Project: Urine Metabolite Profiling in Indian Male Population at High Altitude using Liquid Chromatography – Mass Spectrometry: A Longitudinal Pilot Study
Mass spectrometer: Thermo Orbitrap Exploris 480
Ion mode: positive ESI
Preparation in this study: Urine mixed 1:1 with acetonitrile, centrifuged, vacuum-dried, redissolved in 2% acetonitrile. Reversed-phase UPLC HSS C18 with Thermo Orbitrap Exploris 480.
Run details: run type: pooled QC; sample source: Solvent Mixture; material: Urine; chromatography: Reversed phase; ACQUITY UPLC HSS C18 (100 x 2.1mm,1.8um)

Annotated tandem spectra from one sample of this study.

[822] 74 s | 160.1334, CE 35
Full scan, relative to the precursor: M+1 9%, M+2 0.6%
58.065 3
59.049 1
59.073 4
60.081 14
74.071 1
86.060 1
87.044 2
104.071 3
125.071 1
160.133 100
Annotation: Ion formula C8H18NO2+; adduct and structure open.
Peaks:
- 58.065 C3H8N+
- 59.049 C3H7O+
- 60.081 C3H10N+
- 86.060 C4H8NO+ (loss of C4H10O)
- 87.044 C4H7O2+ (loss of C4H11N)
- 104.071 C4H10NO2+ (loss of C4H8)
- 160.133 precursor

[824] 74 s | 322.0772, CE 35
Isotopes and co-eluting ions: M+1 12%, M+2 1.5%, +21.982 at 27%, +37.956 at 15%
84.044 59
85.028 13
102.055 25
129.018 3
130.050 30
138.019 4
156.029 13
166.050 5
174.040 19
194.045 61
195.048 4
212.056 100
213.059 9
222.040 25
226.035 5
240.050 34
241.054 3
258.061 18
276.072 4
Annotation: Ion C11H16NO10+, likely [M+H]+ of C11H15NO10; structure open. Likely class: Carboxylic acids and derivatives.
Structure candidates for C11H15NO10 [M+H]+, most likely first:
- O=C(O)CCC(NC(=O)CC(O)(CC(=O)O)C(=O)O)C(=O)O (0.30)
- O=C(O)CCC(NC(=O)C(O)(CC(=O)O)CC(=O)O)C(=O)O (0.23)
- NC(CCC(=O)O)C(=O)OC(CC(=O)O)(CC(=O)O)C(=O)O (0.05)
- none of these (0.42)
Peaks:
- 84.044 C4H6NO+
- 85.028 C4H5O2+
- 102.055 C4H8NO2+
- 130.050 C5H8NO3+
- 138.019 C6H4NO3+
- 156.029 C6H6NO4+
- 166.050 C8H8NO3+
- 174.040 C6H8NO5+
- 194.045 C9H8NO4+
- 212.056 C9H10NO5+
- 222.040 C10H8NO5+
- 226.035 C9H8NO6+ (loss of C2H8O4)
- 240.050 C10H10NO6+ (loss of CH6O4)
- 258.061 C10H12NO7+ (loss of CH2O2 + H2O)
- 276.072 C10H14NO8+ (loss of CH2O2)

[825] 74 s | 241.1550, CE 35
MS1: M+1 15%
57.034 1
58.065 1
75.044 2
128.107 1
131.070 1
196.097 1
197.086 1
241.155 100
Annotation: Ion formula C12H21N2O3+; adduct and structure open.
Peaks:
- 57.034 C3H5O+
- 58.065 C3H8N+
- 75.044 C3H7O2+
- 128.107 C7H14NO+
- 131.070 C6H11O3+
- 196.097 C10H14NO3+ (loss of C2H7N)
- 241.155 precursor
